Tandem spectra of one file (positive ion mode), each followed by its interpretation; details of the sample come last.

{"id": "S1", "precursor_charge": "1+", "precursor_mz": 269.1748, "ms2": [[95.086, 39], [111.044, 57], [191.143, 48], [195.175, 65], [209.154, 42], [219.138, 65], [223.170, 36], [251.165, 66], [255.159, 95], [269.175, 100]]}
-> Fragment formulas: 255.159 C14H23O4+, 251.165 C15H23O3+, 219.138 C14H19O2+. The ion is C15H25O4+. Observed at 19.0 min.

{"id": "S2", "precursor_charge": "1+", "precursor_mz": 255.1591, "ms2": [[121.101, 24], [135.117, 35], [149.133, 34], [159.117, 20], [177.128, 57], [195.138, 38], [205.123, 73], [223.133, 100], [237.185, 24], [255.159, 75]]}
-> Assigned ions: 223.133 C13H19O3+, 205.123 C13H17O2+, 177.128 C12H17O+. The ion is C14H23O4+. Observed at 19.0 min.

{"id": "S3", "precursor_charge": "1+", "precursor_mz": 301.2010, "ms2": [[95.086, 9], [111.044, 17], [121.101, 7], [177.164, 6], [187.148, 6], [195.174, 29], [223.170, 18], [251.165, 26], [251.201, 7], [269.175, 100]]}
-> Fragment formulas: 269.175 C15H25O4+, 195.174 C13H23O+. C16H29O5+; most likely C16H28O5 as [M+H]+. No structure assigned. Observed at 19.0 min.

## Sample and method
Listed for the study as a whole: Synechococcus, environmental samples
Acquired on: Q Exactive HF
Preparation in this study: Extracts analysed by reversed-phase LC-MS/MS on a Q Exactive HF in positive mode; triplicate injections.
This injection: material: marine dissolved organic matter; method: positive mode LC-MS/MS, Q Exactive HF
Dataset: DOM Interlab-LCMS 2021 - Lab24
